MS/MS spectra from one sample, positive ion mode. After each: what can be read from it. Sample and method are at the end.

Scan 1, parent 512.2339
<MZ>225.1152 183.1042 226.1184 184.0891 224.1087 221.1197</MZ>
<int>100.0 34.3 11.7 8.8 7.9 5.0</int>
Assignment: No confident match or formula. Observed at 5.0 min.

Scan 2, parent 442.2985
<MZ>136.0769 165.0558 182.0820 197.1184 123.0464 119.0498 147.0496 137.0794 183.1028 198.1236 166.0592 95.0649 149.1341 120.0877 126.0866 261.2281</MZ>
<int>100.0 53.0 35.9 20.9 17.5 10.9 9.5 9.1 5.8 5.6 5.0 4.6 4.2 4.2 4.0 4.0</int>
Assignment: C27H39NO4, [M+H]+: FA 18:3 amide of tyrosine or an isomer (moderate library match). Observed at 6.1 min.
Peak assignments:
- m/z 119.0498 C8H7O+
- m/z 123.0464 C7H7O2+
- m/z 136.0769 C8H10NO+
- m/z 149.1341 C11H17+
- m/z 165.0558 C9H9O3+
- m/z 182.0820 C9H12NO3+

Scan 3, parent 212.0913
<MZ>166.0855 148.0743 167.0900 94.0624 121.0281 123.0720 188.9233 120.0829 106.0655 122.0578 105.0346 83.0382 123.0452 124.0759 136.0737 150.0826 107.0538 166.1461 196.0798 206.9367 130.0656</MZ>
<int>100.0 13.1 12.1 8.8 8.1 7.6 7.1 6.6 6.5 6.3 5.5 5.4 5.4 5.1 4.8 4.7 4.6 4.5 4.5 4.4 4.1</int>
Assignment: Likely formula C10H13NO4 ([M+H]+, ion C10H14NO4+). Confidence 0.92. Observed at 1.1 min.
Peak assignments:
- m/z 105.0346 C7H5O+
- m/z 106.0655 C7H8N+
- m/z 120.0829 C8H10N+ loss of C2H4O4
- m/z 121.0281 C7H5O2+ loss of C3H9NO2
- m/z 123.0452 C7H7O2+ loss of C3H7NO2
- m/z 124.0759 C7H10NO+ loss of C3H4O3
- m/z 130.0656 C9H8N+ loss of CH6O4
- m/z 166.0855 C9H12NO2+ loss of CH2O2

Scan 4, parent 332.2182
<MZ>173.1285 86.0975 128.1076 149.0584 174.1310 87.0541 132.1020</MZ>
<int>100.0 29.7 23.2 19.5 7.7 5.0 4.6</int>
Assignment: Likely formula C15H29N3O5 ([M+H]+, ion C15H30N3O5+). Confidence 0.93. Observed at 2.9 min.
Peak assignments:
- m/z 86.0975 C5H12N+
- m/z 87.0541 C3H7N2O+
- m/z 128.1076 C7H14NO+
- m/z 132.1020 C6H14NO2+
- m/z 173.1285 C8H17N2O2+
Structure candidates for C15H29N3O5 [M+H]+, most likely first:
- Ser-Leu-Leu, CC(C)CC(NC(=O)C(CC(C)C)NC(=O)C(N)CO)C(=O)O, p=15%
- Ser-Ile-Leu, CCC(C)C(NC(=O)C(N)CO)C(=O)NC(CC(C)C)C(=O)O, p=5%
- Ser-Leu-Ile, CCC(C)C(NC(=O)C(CC(C)C)NC(=O)C(N)CO)C(=O)O, p=4%
- Ser-Ile-Ile, CCC(C)C(NC(=O)C(NC(=O)C(N)CO)C(C)CC)C(=O)O, p=4%
- something else, p=72%

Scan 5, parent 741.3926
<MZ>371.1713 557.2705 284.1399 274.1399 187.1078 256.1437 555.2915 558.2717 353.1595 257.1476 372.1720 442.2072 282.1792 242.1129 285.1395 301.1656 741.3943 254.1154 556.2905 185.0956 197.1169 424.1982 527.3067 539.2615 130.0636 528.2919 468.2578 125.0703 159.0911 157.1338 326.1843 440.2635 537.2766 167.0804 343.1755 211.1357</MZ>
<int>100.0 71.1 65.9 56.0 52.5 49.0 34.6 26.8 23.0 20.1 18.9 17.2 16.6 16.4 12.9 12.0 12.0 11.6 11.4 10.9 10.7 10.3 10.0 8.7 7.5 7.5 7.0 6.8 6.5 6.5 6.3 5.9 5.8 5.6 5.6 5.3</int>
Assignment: Likely formula C36H52N8O9 ([M+H]+, ion C36H53N8O9+). Confidence 0.95. Observed at 3.6 min.
Peak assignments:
- m/z 157.1338 C8H17N2O+
- m/z 159.0911 C10H11N2+
- m/z 211.1357 C12H19O3+
- m/z 282.1792 C9H24N5O5+
- m/z 741.3943 precursor
Structure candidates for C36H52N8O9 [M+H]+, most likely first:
- CCC(C)C(NC(=O)C(C)N)C(=O)N1CCCC1C(=O)NC(Cc1c[nH]c2ccccc12)C(=O)NC(CO)C(=O)N1CCCC1C(=O)NC(C)C(=O)O (in silico), p=12%
- something else, p=88%

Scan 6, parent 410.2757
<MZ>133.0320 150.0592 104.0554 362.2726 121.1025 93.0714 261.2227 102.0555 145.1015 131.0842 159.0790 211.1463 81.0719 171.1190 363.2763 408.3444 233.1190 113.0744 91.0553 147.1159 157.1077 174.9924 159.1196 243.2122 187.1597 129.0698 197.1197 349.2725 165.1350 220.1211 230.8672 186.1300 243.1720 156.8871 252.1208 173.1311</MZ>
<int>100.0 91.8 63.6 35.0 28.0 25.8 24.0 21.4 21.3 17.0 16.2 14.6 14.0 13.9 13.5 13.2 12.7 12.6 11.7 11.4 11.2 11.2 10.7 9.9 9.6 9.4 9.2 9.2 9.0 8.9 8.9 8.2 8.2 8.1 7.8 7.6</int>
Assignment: Likely formula C23H39NO3S ([M+H]+, ion C23H40NO3S+). Confidence 0.92. Observed at 6.4 min.
Peak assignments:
- m/z 81.0719 C6H9+
- m/z 91.0553 C7H7+
- m/z 93.0714 C7H9+
- m/z 102.0555 C4H8NO2+
- m/z 121.1025 C9H13+
- m/z 129.0698 C10H9+
- m/z 133.0320 C5H9O2S+
- m/z 145.1015 C11H13+
- m/z 150.0592 C5H12NO2S+
- m/z 159.1196 C9H19S+
- m/z 171.1190 C13H15+
- m/z 186.1300 C13H16N+
- m/z 197.1197 C11H17O3+
- m/z 233.1190 C14H17O3+
- m/z 243.2122 C18H27+
- m/z 261.2227 C18H29O+
- m/z 349.2725 C22H37O3+ loss of CH3NS
- m/z 362.2726 C22H36NO3+ loss of CH4S

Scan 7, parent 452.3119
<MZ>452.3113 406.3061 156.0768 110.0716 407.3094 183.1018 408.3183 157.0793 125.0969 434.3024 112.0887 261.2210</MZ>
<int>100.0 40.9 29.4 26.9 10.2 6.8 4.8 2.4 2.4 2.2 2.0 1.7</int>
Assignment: Likely formula C24H41N3O5 ([M+H]+, ion C24H42N3O5+). Class: Carboxylic acids and derivatives. Confidence 0.93. Observed at 4.4 min.
Peak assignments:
- m/z 110.0716 C5H8N3+
- m/z 125.0969 C8H13O+
- m/z 156.0768 C6H10N3O2+
- m/z 183.1018 C10H15O3+
- m/z 406.3061 C23H40N3O3+ loss of CH2O2
- m/z 434.3024 C24H40N3O4+ loss of H2O
- m/z 452.3113 precursor
Structure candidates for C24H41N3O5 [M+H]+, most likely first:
- O=C(O)CCCCCCCCCCCCCCCCC(=O)NC(Cc1cnc[nH]1)C(=O)O (in silico), p=12%
- O=C(CCCCCCCC1OC1CCCCCCCCO)NC(Cc1cnc[nH]1)C(=O)O (in silico), p=4%
- something else, p=84%

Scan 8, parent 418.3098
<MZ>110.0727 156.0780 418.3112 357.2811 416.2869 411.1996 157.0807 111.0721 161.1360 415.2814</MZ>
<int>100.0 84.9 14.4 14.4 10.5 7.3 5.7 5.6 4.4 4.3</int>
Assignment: Likely formula C24H39N3O3 ([M+H]+, ion C24H40N3O3+). Confidence 0.95. Observed at 6.0 min.
Peak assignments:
- m/z 110.0727 C5H8N3+
- m/z 156.0780 C6H10N3O2+
- m/z 418.3112 precursor

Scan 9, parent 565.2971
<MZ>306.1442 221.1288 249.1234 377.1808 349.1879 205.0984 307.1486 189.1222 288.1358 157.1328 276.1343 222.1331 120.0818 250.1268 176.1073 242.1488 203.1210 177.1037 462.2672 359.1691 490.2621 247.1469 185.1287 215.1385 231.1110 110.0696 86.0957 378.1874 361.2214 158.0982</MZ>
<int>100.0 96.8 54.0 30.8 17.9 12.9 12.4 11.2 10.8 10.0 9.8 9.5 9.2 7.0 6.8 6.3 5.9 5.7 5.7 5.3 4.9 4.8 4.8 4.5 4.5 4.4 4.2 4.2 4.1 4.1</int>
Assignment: Likely formula C26H40N6O8 ([M+H]+, ion C26H41N6O8+). Confidence 0.98. Observed at 3.1 min.
Peak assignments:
- m/z 86.0957 C5H12N+
- m/z 120.0818 C8H10N+
- m/z 158.0982 C11H12N+
- m/z 176.1073 C11H14NO+
- m/z 177.1037 C10H13N2O+
- m/z 185.1287 C9H17N2O2+
- m/z 203.1210 C12H15N2O+
- m/z 205.0984 C11H13N2O2+
- m/z 221.1288 C12H17N2O2+
- m/z 231.1110 C8H15N4O4+
- m/z 247.1469 C14H19N2O2+
- m/z 288.1358 C15H18N3O3+
- m/z 378.1874 C15H28N3O8+
- m/z 462.2672 C24H36N3O6+
- m/z 490.2621 C25H36N3O7+ loss of CH5N3O

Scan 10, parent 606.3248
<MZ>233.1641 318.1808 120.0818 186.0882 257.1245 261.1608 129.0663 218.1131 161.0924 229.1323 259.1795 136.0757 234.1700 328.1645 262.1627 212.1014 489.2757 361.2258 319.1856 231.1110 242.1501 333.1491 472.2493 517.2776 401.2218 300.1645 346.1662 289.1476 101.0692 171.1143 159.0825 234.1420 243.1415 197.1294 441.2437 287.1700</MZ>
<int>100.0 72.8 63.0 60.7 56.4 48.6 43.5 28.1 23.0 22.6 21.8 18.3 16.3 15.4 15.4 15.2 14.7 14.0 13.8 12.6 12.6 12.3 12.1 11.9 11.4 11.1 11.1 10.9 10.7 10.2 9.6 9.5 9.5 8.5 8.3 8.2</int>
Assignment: Likely formula C28H43N7O8 ([M+H]+, ion C28H44N7O8+). Class: Polypeptides. Confidence 0.94. Observed at 2.8 min.
Peak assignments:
- m/z 120.0818 C8H10N+
- m/z 129.0663 C5H9N2O2+
- m/z 136.0757 C8H10NO+
- m/z 159.0825 C11H11O+
- m/z 161.0924 C6H13N2O3+
- m/z 171.1143 C8H15N2O2+
- m/z 186.0882 C7H12N3O3+
- m/z 197.1294 C10H17N2O2+
- m/z 231.1110 C8H15N4O4+
- m/z 242.1501 C11H20N3O3+
- m/z 261.1608 C15H21N2O2+
- m/z 489.2757 C25H37N4O6+
- m/z 517.2776 C25H37N6O6+ loss of C3H7NO2

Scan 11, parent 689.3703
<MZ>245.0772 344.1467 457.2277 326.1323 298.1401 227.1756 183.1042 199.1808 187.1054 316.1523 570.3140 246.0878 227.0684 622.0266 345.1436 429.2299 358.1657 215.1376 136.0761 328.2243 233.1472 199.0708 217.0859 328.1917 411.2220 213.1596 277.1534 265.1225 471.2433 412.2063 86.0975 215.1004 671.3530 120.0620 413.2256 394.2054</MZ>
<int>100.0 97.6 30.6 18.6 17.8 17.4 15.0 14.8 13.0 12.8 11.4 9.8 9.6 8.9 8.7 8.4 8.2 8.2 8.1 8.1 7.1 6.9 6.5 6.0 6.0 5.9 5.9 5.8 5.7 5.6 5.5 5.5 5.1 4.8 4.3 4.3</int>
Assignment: Likely formula C30H52N6O12 ([M+H]+, ion C30H53N6O12+). Confidence 0.93. Observed at 3.2 min.
Peak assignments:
- m/z 86.0975 C5H12N+
- m/z 136.0761 C8H10NO+
- m/z 183.1042 C10H15O3+
- m/z 199.1808 C11H23N2O+
- m/z 215.1004 C4H15N4O6+
- m/z 227.1756 C12H23N2O2+
- m/z 246.0878 C12H12N3O3+
- m/z 316.1523 C13H22N3O6+
- m/z 394.2054 C17H32NO9+
- m/z 413.2256 C15H33N4O9+
- m/z 570.3140 C26H44N5O9+

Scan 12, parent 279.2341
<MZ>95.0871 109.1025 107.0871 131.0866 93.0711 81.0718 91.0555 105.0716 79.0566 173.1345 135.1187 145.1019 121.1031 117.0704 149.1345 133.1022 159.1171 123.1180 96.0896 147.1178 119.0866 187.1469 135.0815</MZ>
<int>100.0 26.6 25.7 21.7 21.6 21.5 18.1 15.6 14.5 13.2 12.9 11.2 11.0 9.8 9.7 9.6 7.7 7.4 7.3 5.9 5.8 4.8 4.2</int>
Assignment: Ion formula C18H31O2+; adduct and structure open. Confidence 1.00. Observed at 6.5 min.
Peak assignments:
- m/z 81.0718 C6H9+
- m/z 91.0555 C7H7+
- m/z 93.0711 C7H9+
- m/z 95.0871 C7H11+
- m/z 105.0716 C8H9+
- m/z 107.0871 C8H11+
- m/z 109.1025 C8H13+
- m/z 117.0704 C9H9+
- m/z 119.0866 C9H11+
- m/z 121.1031 C9H13+
- m/z 123.1180 C9H15+
- m/z 131.0866 C10H11+
- m/z 133.1022 C10H13+
- m/z 135.0815 C9H11O+
- m/z 135.1187 C10H15+
- m/z 145.1019 C11H13+
- m/z 147.1178 C11H15+
- m/z 149.1345 C11H17+

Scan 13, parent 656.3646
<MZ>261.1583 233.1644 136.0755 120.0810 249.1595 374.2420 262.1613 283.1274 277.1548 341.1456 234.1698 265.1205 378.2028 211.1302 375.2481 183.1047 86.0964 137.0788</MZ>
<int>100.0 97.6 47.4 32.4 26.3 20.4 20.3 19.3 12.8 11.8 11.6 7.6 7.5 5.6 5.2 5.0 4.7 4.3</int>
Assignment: Likely formula C34H49N5O8 ([M+H]+, ion C34H50N5O8+). Confidence 0.98. Observed at 3.8 min.
Peak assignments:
- m/z 86.0964 C5H12N+
- m/z 120.0810 C8H10N+
- m/z 136.0755 C8H10NO+
- m/z 211.1302 C7H19N2O5+
- m/z 261.1583 C10H21N4O4+
- m/z 265.1205 C13H17N2O4+
- m/z 341.1456 C14H21N4O6+
Structure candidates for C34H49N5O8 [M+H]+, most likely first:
- CC(C)CC(NC(=O)C(N)Cc1ccccc1)C(=O)NC(CC(C)C)C(=O)NC(Cc1ccc(O)cc1)C(=O)NC(C(=O)O)C(C)O (in silico), p=11%
- something else, p=89%

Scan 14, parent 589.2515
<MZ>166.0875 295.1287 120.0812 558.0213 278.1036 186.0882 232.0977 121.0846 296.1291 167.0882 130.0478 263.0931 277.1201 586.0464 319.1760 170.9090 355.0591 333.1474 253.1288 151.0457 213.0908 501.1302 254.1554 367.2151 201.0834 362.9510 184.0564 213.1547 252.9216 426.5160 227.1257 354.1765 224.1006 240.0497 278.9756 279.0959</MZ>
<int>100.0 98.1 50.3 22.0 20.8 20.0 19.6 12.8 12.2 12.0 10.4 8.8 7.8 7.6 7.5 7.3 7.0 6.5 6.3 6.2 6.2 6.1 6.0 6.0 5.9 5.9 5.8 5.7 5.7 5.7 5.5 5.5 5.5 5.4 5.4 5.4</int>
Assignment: Ion formula C28H37N4O10+; adduct and structure open. Confidence 1.00. Observed at 1.3 min.
Peak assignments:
- m/z 120.0812 C8H10N+
- m/z 166.0875 C9H12NO2+
- m/z 184.0564 C3H10N3O6+
- m/z 186.0882 C7H12N3O3+
- m/z 227.1257 C7H19N2O6+
- m/z 232.0977 C13H14NO3+
- m/z 254.1554 C17H20NO+
- m/z 277.1201 C14H17N2O4+
- m/z 278.1036 C14H16NO5+
- m/z 354.1765 C14H28NO9+
- m/z 355.0591 C17H11N2O7+

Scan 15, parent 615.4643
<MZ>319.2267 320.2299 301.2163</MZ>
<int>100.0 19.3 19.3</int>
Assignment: Ion formula C36H64NaO6+; adduct and structure open. Class: Fatty Acyls. Confidence 0.96. Observed at 6.5 min.

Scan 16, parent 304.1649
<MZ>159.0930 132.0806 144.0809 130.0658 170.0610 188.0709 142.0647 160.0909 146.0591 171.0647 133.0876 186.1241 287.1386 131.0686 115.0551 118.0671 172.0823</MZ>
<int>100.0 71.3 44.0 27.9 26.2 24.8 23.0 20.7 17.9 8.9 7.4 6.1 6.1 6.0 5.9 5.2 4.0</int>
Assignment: Likely formula C16H21N3O3 ([M+H]+, ion C16H22N3O3+). Confidence 0.97. Observed at 2.4 min.
Peak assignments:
- m/z 115.0551 C9H7+
- m/z 118.0671 C8H8N+
- m/z 130.0658 C9H8N+
- m/z 132.0806 C9H10N+
- m/z 142.0647 C10H8N+
- m/z 144.0809 C10H10N+
- m/z 159.0930 C10H11N2+
- m/z 170.0610 C11H8NO+
- m/z 186.1241 C8H16N3O2+
- m/z 188.0709 C11H10NO2+
- m/z 287.1386 C16H19N2O3+ loss of NH3
Structure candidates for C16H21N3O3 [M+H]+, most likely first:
- tryptophylvaline, CC(C)C(NC(=O)C(N)Cc1c[nH]c2ccccc12)C(=O)O, p=63%
- something else, p=37%

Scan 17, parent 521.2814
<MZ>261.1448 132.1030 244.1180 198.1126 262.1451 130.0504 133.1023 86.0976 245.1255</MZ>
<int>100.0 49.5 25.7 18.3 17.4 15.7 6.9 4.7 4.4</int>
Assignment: Ion formula C22H41N4O10+; adduct and structure open. Confidence 0.99. Observed at 1.0 min.
Peak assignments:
- m/z 86.0976 C5H12N+
- m/z 130.0504 C5H8NO3+
- m/z 132.1030 C6H14NO2+
- m/z 133.1023 C10H13+
- m/z 198.1126 C10H16NO3+
- m/z 245.1255 C9H17N4O4+
- m/z 261.1448 C11H21N2O5+
- m/z 262.1451 C15H20NO3+

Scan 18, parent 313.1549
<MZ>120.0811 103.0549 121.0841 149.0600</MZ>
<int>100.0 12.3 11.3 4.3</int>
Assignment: Phe-Phe, NC(Cc1ccccc1)C(=O)NC(Cc1ccccc1)C(=O)O or a close isomer (C18H20N2O3, [M+H]+). Confidence 0.93. Observed at 3.1 min.
Peak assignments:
- m/z 103.0549 C8H7+
- m/z 120.0811 C8H10N+
- m/z 149.0600 C9H9O2+
Structure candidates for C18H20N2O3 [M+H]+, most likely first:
- Phe-Phe, NC(Cc1ccccc1)C(=O)NC(Cc1ccccc1)C(=O)O, p=93%
- something else, p=7%

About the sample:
Organism: Mus musculus
Mass spectrometer: impact
Study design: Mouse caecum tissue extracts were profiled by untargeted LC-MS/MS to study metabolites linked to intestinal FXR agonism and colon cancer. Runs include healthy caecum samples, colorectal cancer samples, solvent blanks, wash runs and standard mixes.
Run details: health: healthy; method: C18 RP-UHPLC, Bruker Maxis Impact, positive ESI; material: caecum tissue; extract: methanol-water (1:1)
Dataset: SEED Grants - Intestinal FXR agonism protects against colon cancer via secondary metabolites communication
